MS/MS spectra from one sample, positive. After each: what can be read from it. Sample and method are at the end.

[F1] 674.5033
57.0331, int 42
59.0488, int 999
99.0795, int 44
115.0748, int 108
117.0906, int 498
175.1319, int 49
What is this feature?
PPG (11), CC(O)COC(C)COC(C)COC(C)COC(C)COC(C)COC(C)COC(C)COC(C)COC(C)COC(C)CO; C33H68O12, [M+NH4]+. No standard was run. Estimated probability 0.93. It comes off at 1003 s.
Peaks:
- m/z 57.0331 C3H5O+
- m/z 59.0488 C3H7O+
- m/z 99.0795 C6H11O+
- m/z 115.0748 C6H11O2+
- m/z 117.0906 C6H13O2+
- m/z 175.1319 C9H19O3+
Candidates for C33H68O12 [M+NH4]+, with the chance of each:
- PPG (11), CC(O)COC(C)COC(C)COC(C)COC(C)COC(C)COC(C)COC(C)COC(C)COC(C)COC(C)CO: 93%
- something else: 7%

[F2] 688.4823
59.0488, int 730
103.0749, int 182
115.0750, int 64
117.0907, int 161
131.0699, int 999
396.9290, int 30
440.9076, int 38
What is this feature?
Ion C33H70NO13+, likely [M+NH4]+ of C33H66O13; structure open. Estimated probability 0.94. It comes off at 1007 s.
Peaks:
- m/z 59.0488 C3H7O+
- m/z 103.0749 C5H11O2+
- m/z 115.0750 C6H11O2+
- m/z 117.0907 C6H13O2+
- m/z 131.0699 C6H11O3+
Candidates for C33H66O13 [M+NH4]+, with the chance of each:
- CC(O)COC(C)COC(C)COC(C)COC(C)COC(C)COC(C)COC(C)COC(C)COC(C)COC(C)C(=O)O (in silico): 10%
- CC(O)COC(C)COC(C)COC(C)COC(C)COC(C)COC(C)COC(C)COC(C)COC(C)COCCC(=O)O: 8%
- something else: 82%

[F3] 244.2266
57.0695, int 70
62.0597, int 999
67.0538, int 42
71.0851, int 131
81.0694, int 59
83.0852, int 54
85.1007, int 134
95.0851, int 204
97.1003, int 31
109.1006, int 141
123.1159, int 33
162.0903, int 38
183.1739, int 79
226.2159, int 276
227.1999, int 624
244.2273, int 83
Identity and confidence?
N-lauroylethanolamine, C14H29NO2, [M+H]+, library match (level 2). SMILES CCCCCCCCCCCC(=O)NCCO In shorthand, NAE 12:0. Chain isomers are possible. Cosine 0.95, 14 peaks. It comes off at 1008 s.
Peaks:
- m/z 57.0695 C4H9+
- m/z 62.0597 C2H8NO+
- m/z 67.0538 C5H7+
- m/z 71.0851 C5H11+
- m/z 81.0694 C6H9+
- m/z 83.0852 C6H11+
- m/z 85.1007 C6H13+
- m/z 95.0851 C7H11+
- m/z 97.1003 C7H13+
- m/z 109.1006 C8H13+
- m/z 123.1159 C9H15+
- m/z 183.1739 C12H23O+ (C2H7NO lost)
- m/z 226.2159 C14H28NO+ (H2O lost)
- m/z 227.1999 C14H27O2+ (NH3 lost)
- m/z 244.2273 C14H30NO2+ (precursor)

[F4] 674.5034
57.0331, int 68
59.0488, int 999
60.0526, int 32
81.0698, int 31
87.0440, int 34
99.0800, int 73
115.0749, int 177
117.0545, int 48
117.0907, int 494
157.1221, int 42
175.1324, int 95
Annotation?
PPG (11), CC(O)COC(C)COC(C)COC(C)COC(C)COC(C)COC(C)COC(C)COC(C)COC(C)COC(C)CO; C33H68O12, [M+NH4]+. No standard was run. Likely class: Organooxygen compounds. Estimated probability 0.92. It comes off at 1012 s.
Peaks:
- m/z 57.0331 C3H5O+
- m/z 59.0488 C3H7O+
- m/z 99.0800 C6H11O+
- m/z 115.0749 C6H11O2+
- m/z 117.0545 C5H9O3+
- m/z 117.0907 C6H13O2+
- m/z 157.1221 C9H17O2+
- m/z 175.1324 C9H19O3+
Candidates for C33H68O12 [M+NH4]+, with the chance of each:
- PPG (11), CC(O)COC(C)COC(C)COC(C)COC(C)COC(C)COC(C)COC(C)COC(C)COC(C)COC(C)CO: 92%
- something else: 8%

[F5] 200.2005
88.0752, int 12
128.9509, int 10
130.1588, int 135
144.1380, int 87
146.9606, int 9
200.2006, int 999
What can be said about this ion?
Ion C12H26NO+, likely [M+H]+ of C12H25NO; structure open. Estimated probability 0.99. It comes off at 1015 s.
Peaks:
- m/z 88.0752 C4H10NO+
- m/z 130.1588 C8H20N+ (C4H6O lost)
- m/z 144.1380 C8H18NO+ (C4H8 lost)
- m/z 200.2006 C12H26NO+ (precursor)
Candidates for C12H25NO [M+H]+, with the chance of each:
- N,N-dibutylbutanamide, CCCCN(CCCC)C(=O)CCC: 28%
- N,N-dibutyl-2-methylpropanamide, CCCCN(CCCC)C(=O)C(C)C: 14%
- something else: 58%

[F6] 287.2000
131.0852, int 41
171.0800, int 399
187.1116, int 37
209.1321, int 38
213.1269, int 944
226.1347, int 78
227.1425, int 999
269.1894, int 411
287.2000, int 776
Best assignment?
The ion is C19H27O2+. Estimated probability 1.00. It comes off at 1021 s.
Peaks:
- m/z 131.0852 C10H11+
- m/z 171.0800 C12H11O+
- m/z 213.1269 C15H17O+ (C4H10O lost)
- m/z 227.1425 C16H19O+ (C3H8O lost)
- m/z 269.1894 C19H25O+ (H2O lost)
- m/z 287.2000 C19H27O2+ (precursor)

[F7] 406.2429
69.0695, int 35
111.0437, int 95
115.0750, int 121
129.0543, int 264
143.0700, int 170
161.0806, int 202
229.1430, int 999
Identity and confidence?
Ion C19H36NO8+, likely [M+NH4]+ of C19H32O8; structure open. Estimated probability 0.99. It comes off at 1024 s.
Peaks:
- m/z 111.0437 C6H7O2+
- m/z 115.0750 C6H11O2+
- m/z 129.0543 C6H9O3+
- m/z 143.0700 C7H11O3+
- m/z 161.0806 C7H13O4+
- m/z 229.1430 C12H21O4+
Candidates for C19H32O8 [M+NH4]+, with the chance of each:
- COC(=O)CCCCC(=O)OCC(C)(C)COC(=O)CCCCC(=O)OC (in silico): 12%
- something else: 88%

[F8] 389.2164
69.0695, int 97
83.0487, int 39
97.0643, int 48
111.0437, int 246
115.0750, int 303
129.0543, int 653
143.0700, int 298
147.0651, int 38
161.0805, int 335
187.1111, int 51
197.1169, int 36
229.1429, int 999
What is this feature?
Ion C19H33O8+, likely [M+H]+ of C19H32O8; structure open. Estimated probability 0.99. It comes off at 1025 s.
Peaks:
- m/z 69.0695 C5H9+
- m/z 97.0643 C6H9O+
- m/z 111.0437 C6H7O2+
- m/z 115.0750 C6H11O2+
- m/z 129.0543 C6H9O3+
- m/z 143.0700 C7H11O3+
- m/z 161.0805 C7H13O4+
- m/z 187.1111 C13H15O+
- m/z 229.1429 C12H21O4+

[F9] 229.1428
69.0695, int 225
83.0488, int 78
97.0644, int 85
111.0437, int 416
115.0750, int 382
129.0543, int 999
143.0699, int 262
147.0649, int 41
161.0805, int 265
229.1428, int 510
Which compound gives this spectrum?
The ion is C12H21O4+. Estimated probability 0.99. It comes off at 1026 s.
Peaks:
- m/z 69.0695 C5H9+
- m/z 83.0488 C5H7O+
- m/z 97.0644 C6H9O+
- m/z 111.0437 C6H7O2+
- m/z 115.0750 C6H11O2+
- m/z 129.0543 C6H9O3+
- m/z 143.0699 C7H11O3+ (C5H10O lost)
- m/z 147.0649 C6H11O4+ (C6H10 lost)
- m/z 161.0805 C7H13O4+ (C5H8 lost)
- m/z 229.1428 C12H21O4+ (precursor)

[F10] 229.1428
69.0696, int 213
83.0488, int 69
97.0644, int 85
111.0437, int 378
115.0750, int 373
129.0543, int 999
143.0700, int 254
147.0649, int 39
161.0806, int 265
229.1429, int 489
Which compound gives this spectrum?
The ion is C12H21O4+. Estimated probability 0.99. It comes off at 1027 s.
Peaks:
- m/z 69.0696 C5H9+
- m/z 83.0488 C5H7O+
- m/z 97.0644 C6H9O+
- m/z 111.0437 C6H7O2+
- m/z 115.0750 C6H11O2+
- m/z 129.0543 C6H9O3+
- m/z 143.0700 C7H11O3+ (C5H10O lost)
- m/z 161.0806 C7H13O4+ (C5H8 lost)
- m/z 229.1429 C12H21O4+ (precursor)

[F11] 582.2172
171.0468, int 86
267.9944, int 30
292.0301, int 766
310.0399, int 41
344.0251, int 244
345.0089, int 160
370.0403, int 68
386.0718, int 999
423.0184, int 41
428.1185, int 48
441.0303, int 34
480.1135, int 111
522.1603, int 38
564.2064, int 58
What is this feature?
Formula only (level 4): C27H26F3N9O3, [M+H]+. It comes off at 1028 s.
Peaks:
- m/z 171.0468 C6H5F2N4+
- m/z 480.1135 C21H13F3N9O2+
- m/z 564.2064 C27H25F3N9O2+ (H2O lost)

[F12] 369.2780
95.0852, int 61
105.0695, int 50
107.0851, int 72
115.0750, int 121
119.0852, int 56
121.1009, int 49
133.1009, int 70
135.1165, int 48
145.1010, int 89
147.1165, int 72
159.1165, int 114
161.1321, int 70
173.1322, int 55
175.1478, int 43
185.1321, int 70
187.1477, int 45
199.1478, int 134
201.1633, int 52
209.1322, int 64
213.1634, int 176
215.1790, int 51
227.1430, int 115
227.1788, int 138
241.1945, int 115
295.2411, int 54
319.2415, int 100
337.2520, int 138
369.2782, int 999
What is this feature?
The ion is C25H37O2+. Estimated probability 1.00. It comes off at 1028 s.
Peaks:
- m/z 95.0852 C7H11+
- m/z 105.0695 C8H9+
- m/z 107.0851 C8H11+
- m/z 115.0750 C6H11O2+
- m/z 119.0852 C9H11+
- m/z 121.1009 C9H13+
- m/z 133.1009 C10H13+
- m/z 135.1165 C10H15+
- m/z 145.1010 C11H13+
- m/z 147.1165 C11H15+
- m/z 159.1165 C12H15+
- m/z 161.1321 C12H17+
- m/z 173.1322 C13H17+
- m/z 175.1478 C13H19+
- m/z 185.1321 C14H17+
- m/z 187.1477 C14H19+
- m/z 199.1478 C15H19+
- m/z 201.1633 C15H21+
- m/z 209.1322 C16H17+
- m/z 213.1634 C16H21+
- m/z 215.1790 C16H23+
- m/z 227.1430 C16H19O+
- m/z 227.1788 C17H23+
- m/z 241.1945 C18H25+
- m/z 295.2411 C22H31+ (C3H6O2 lost)
- m/z 319.2415 C24H31+ (CH6O2 lost)
- m/z 337.2520 C24H33O+ (CH4O lost)
- m/z 369.2782 C25H37O2+ (precursor)

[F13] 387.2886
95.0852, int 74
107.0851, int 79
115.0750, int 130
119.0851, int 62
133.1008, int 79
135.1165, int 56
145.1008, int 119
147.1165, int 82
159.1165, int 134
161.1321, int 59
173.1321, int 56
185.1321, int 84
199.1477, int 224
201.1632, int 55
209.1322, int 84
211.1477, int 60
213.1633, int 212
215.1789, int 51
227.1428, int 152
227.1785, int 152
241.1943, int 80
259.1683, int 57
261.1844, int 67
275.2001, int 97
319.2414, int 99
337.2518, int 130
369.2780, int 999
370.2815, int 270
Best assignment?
Cholic Acid, Methyl Ester, COC(=O)CCC(C)C1CCC2C3C(O)CC4CC(O)CCC4(C)C3CC(O)C12C; C25H42O5, [M+H-2H2O]+. No standard was run. Estimated probability 0.93. It comes off at 1029 s.
Peaks:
- m/z 95.0852 C7H11+
- m/z 107.0851 C8H11+
- m/z 115.0750 C6H11O2+ from *C(C)CCC(=O)OC
- m/z 119.0851 C9H11+
- m/z 133.1008 C10H13+
- m/z 135.1165 C10H15+
- m/z 145.1008 C11H13+
- m/z 147.1165 C11H15+
- m/z 159.1165 C12H15+
- m/z 161.1321 C12H17+
- m/z 173.1321 C13H17+
- m/z 185.1321 C14H17+
- m/z 199.1477 C15H19+
- m/z 201.1632 C15H21+
- m/z 209.1322 C16H17+
- m/z 211.1477 C16H19+
- m/z 213.1633 C16H21+
- m/z 215.1789 C16H23+
- m/z 227.1428 C16H19O+
- m/z 227.1785 C17H23+
- m/z 241.1943 C18H25+
- m/z 259.1683 C17H23O2+
- m/z 261.1844 C17H25O2+
- m/z 275.2001 C18H27O2+
- m/z 319.2414 C24H31+ (CH8O3 lost)
- m/z 337.2518 C24H33O+ (CH6O2 lost)
- m/z 369.2780 C25H37O2+ (H2O lost)
Candidates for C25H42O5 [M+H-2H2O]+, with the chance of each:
- Cholic Acid, Methyl Ester, COC(=O)CCC(C)C1CCC2C3C(O)CC4CC(O)CCC4(C)C3CC(O)C12C: 93%
- something else: 7%

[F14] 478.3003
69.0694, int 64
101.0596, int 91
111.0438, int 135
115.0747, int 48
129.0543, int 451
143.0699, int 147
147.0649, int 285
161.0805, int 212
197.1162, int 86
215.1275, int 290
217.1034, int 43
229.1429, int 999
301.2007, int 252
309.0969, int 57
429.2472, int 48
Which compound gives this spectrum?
Ion C23H44NO9+, likely [M+NH4]+ of C23H40O9; structure open. Estimated probability 0.98. It comes off at 1034 s.
Peaks:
- m/z 69.0694 C5H9+
- m/z 101.0596 C5H9O2+
- m/z 111.0438 C6H7O2+
- m/z 115.0747 C6H11O2+
- m/z 129.0543 C6H9O3+
- m/z 143.0699 C7H11O3+
- m/z 147.0649 C6H11O4+
- m/z 161.0805 C7H13O4+
- m/z 197.1162 C11H17O3+
- m/z 215.1275 C11H19O4+
- m/z 229.1429 C12H21O4+
- m/z 301.2007 C16H29O5+
- m/z 429.2472 C22H37O8+ (CH7NO lost)

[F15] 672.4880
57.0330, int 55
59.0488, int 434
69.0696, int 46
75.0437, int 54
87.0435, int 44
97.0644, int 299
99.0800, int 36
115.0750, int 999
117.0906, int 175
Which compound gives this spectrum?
Ion C33H70NO12+, likely [M+NH4]+ of C33H66O12; structure open. Estimated probability 0.95. It comes off at 1037 s.
Peaks:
- m/z 57.0330 C3H5O+
- m/z 59.0488 C3H7O+
- m/z 69.0696 C5H9+
- m/z 75.0437 C3H7O2+
- m/z 87.0435 C4H7O2+
- m/z 97.0644 C6H9O+
- m/z 115.0750 C6H11O2+
- m/z 117.0906 C6H13O2+
Candidates, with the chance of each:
- CC(O)COC(C)COC(C)COC(C)COC(C)COC(C)COC(C)COC(C)COC(C)COC(C)COCC1CO1 as [M+NH4]+ (in silico): 15%
- CC(O)COC(C)COC(C)COCCN(CCOCC(C)OCC(C)OCC(C)O)CCOC(C)COC(C)COC(C)CO as [M+H]+: 13%
- something else: 72%

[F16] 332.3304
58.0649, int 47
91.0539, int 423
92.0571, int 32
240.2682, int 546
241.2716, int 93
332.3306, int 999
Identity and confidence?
Benzyl-dimethyl-tetradecylammonium, CCCCCCCCCCCCCC[N+](C)(C)Cc1ccccc1 or a close isomer (C23H42N, [M]+). Estimated probability 0.97. It comes off at 1043 s.
Peaks:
- m/z 58.0649 C3H8N+
- m/z 91.0539 C7H7+
- m/z 240.2682 C16H34N+ (C7H8 lost)
- m/z 332.3306 C23H42N+ (precursor)
Candidates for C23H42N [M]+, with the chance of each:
- Benzyl-dimethyl-tetradecylammonium, CCCCCCCCCCCCCC[N+](C)(C)Cc1ccccc1: 97%
- something else: 3%

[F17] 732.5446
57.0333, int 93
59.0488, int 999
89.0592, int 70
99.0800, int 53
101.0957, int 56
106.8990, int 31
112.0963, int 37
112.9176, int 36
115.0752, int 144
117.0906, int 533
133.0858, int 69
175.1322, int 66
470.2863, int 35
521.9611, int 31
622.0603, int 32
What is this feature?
PPG (12), CC(O)COC(C)COC(C)COC(C)COC(C)COC(C)COC(C)COC(C)COC(C)COC(C)COC(C)COC(C)CO; C36H74O13, [M+NH4]+. No standard was run. Estimated probability 0.93. It comes off at 1045 s.
Peaks:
- m/z 57.0333 C3H5O+
- m/z 59.0488 C3H7O+
- m/z 89.0592 C4H9O2+ from *COC(C)CO
- m/z 99.0800 C6H11O+
- m/z 101.0957 C6H13O+
- m/z 115.0752 C6H11O2+
- m/z 117.0906 C6H13O2+
- m/z 133.0858 C6H13O3+
- m/z 175.1322 C9H19O3+
Candidates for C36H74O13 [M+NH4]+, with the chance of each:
- PPG (12), CC(O)COC(C)COC(C)COC(C)COC(C)COC(C)COC(C)COC(C)COC(C)COC(C)COC(C)COC(C)CO: 93%
- something else: 7%

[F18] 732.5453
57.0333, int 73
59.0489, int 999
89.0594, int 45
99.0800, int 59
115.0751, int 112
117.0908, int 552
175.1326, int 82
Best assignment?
PPG (12), CC(O)COC(C)COC(C)COC(C)COC(C)COC(C)COC(C)COC(C)COC(C)COC(C)COC(C)COC(C)CO; C36H74O13, [M+NH4]+. No standard was run. Estimated probability 0.93. It comes off at 1046 s.
Peaks:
- m/z 57.0333 C3H5O+
- m/z 59.0489 C3H7O+
- m/z 89.0594 C4H9O2+ from *COC(C)CO
- m/z 99.0800 C6H11O+
- m/z 115.0751 C6H11O2+
- m/z 117.0908 C6H13O2+
- m/z 175.1326 C9H19O3+
Candidates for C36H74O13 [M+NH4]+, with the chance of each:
- PPG (12), CC(O)COC(C)COC(C)COC(C)COC(C)COC(C)COC(C)COC(C)COC(C)COC(C)COC(C)COC(C)CO: 93%
- something else: 7%

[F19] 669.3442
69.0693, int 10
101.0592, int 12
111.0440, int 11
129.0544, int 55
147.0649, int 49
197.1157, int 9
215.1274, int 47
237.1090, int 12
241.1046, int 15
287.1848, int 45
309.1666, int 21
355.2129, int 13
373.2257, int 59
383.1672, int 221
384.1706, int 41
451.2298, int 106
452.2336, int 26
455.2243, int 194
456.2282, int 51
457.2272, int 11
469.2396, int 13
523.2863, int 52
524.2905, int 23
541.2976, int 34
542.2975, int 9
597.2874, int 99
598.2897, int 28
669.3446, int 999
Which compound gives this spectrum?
Ion C32H54NaO13+, likely [M+Na]+ of C32H54O13; structure open. Estimated probability 0.95. It comes off at 1047 s.
Peaks:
- m/z 69.0693 C5H9+
- m/z 101.0592 C5H9O2+
- m/z 111.0440 C6H7O2+
- m/z 129.0544 C6H9O3+
- m/z 147.0649 C6H11O4+
- m/z 197.1157 C11H17O3+
- m/z 215.1274 C11H19O4+
- m/z 237.1090 C11H18NaO4+
- m/z 241.1046 C10H18NaO5+
- m/z 287.1848 C15H27O5+
- m/z 309.1666 C15H26NaO5+
- m/z 383.1672 C17H28NaO8+
- m/z 455.2243 C21H36NaO9+
- m/z 469.2396 C22H38NaO9+
- m/z 523.2863 C26H44NaO9+
- m/z 669.3446 C32H54NaO13+ (precursor)

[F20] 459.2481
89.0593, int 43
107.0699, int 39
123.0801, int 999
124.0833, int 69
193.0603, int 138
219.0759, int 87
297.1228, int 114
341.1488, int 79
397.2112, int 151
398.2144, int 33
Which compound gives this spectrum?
Ion C25H35N2O6+, likely [M+H]+ of C25H34N2O6; structure open. Estimated probability 0.90. It comes off at 1051 s.
Peaks:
- m/z 123.0801 C8H11O+
- m/z 193.0603 C9H9N2O3+
- m/z 219.0759 C11H11N2O3+
- m/z 297.1228 C17H17N2O3+
- m/z 341.1488 C19H21N2O4+
- m/z 397.2112 C23H29N2O4+ (C2H6O2 lost)

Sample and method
Acquired on: Q Exactive
Run type: blank
Data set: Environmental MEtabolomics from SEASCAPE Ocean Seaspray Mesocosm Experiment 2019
